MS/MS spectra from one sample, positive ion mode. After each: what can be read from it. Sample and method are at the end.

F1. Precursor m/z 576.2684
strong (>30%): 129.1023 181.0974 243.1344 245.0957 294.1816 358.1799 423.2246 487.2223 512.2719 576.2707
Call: C24H42N5O9S+; most likely C24H41N5O9S as [M+H]+. No structure assigned. Class: Polypeptides. RT 1.6 min.
Fragment ions: 181.0974 C9H13N2O2+; 243.1344 C11H19N2O4+; 294.1816 C15H24N3O3+; 358.1799 C16H28N3O4S+; 423.2246 C20H31N4O6+; 487.2223 C21H35N4O7S+; 512.2719 C23H38N5O8+; 576.2707 C24H42N5O9S+ precursor

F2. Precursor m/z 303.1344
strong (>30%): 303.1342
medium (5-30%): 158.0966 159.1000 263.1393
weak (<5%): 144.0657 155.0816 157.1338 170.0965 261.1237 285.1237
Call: C16H19N2O4+; most likely C16H18N2O4 as [M+H]+. No structure assigned. RT 2.1 min.
Fragment ions: 144.0657 C6H10NO3+; 155.0816 C7H11N2O2+; 158.0966 C11H12N+; 170.0965 C12H12N+; 261.1237 C14H17N2O3+; 285.1237 C16H17N2O3+; 303.1342 C16H19N2O4+ precursor

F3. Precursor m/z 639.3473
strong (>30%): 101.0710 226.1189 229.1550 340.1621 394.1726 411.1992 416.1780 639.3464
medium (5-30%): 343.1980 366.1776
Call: C28H47N8O9+; most likely C28H46N8O9 as [M+H]+. No structure assigned. RT 2.2 min.
Fragment ions: 101.0710 C4H9N2O+; 226.1189 C10H16N3O3+; 229.1550 C11H21N2O3+; 340.1621 C14H22N5O5+; 394.1726 C17H24N5O6+; 411.1992 C17H27N6O6+; 416.1780 C16H26N5O8+; 639.3464 C28H47N8O9+ precursor

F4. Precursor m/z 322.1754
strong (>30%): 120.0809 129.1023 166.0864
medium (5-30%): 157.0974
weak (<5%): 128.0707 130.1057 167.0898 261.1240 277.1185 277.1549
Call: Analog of Valylphenylalanine (CC(C)C(N)C(=O)NC(Cc1ccccc1)C(=O)O); mass difference +57.0215, +C2H3NO. Likely C16H23N3O4, observed as [M+H]+. The link is tentative. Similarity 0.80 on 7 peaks. RT 2.3 min.
Fragment ions: 166.0864 C9H12NO2+

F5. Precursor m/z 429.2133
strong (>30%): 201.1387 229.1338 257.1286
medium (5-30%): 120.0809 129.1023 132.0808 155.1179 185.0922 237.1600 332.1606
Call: C22H29N4O5+; most likely C22H28N4O5 as [M+H]+. No structure assigned. Class: Carboxylic acids and derivatives. RT 2.5 min.
Fragment ions: 132.0808 C9H10N+; 155.1179 C8H15N2O+; 185.0922 C8H13N2O3+; 201.1387 C13H17N2+; 229.1338 C14H17N2O+; 237.1600 C13H21N2O2+; 257.1286 C15H17N2O2+; 332.1606 C17H22N3O4+

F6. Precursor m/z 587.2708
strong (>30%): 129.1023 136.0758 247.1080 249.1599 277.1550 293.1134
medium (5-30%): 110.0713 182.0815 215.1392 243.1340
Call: C29H39N4O9+; most likely C29H38N4O9 as [M+H]+. No structure assigned. Class: Polypeptides. RT 2.6 min.
Fragment ions: 110.0713 C5H8N3+; 136.0758 C8H10NO+; 182.0815 C9H12NO3+; 215.1392 C10H19N2O3+; 243.1340 C11H19N2O4+; 247.1080 C13H15N2O3+; 249.1599 C14H21N2O2+; 277.1550 C15H21N2O3+; 293.1134 C14H17N2O5+

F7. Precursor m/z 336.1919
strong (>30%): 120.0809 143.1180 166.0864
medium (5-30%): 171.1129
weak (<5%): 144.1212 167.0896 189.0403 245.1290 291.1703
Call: Level 3: related to the [M+H]+ ion of Valylphenylalanine, CC(C)C(N)C(=O)NC(Cc1ccccc1)C(=O)O, with +C3H5NO (+71.0371 Da). Ion C17H26N3O4+, neutral C17H25N3O4. The link is tentative. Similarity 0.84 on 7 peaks. RT 3.0 min.
Fragment ions: 143.1180 C7H15N2O+; 166.0864 C9H12NO2+

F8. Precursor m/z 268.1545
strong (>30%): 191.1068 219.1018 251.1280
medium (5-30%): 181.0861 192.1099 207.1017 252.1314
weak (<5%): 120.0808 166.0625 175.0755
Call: C14H22NO4+; most likely C14H18O4 as [M+NH4]+. No structure assigned. RT 3.3 min.
Chance of each structure for C14H18O4 [M+NH4]+: 6-hydroxy-8-methoxy-4,4,5,7-tetramethyl-3H-chromen-2-one, COc1c(C)c(O)c(C)c2c1OC(=O)CC2(C)C (0.32); something else (0.68)
Fragment ions: 181.0861 C10H13O3+; 191.1068 C12H15O2+; 207.1017 C12H15O3+; 219.1018 C13H15O3+; 251.1280 C14H19O4+

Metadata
Source: Mycolicibacterium sp. BK598
MS platform: Q Exactive
Study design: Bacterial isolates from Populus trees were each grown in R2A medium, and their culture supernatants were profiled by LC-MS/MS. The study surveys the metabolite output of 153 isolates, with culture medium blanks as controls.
Sample: medium: R2A; extract: methanol-water (1:1); strain: Mycolicibacterium sp. BK598; method: C18 reverse phase, positive mode, Q Exactive; material: culture supernatant
Dataset: Populus trees 153 microbial isolates
Repository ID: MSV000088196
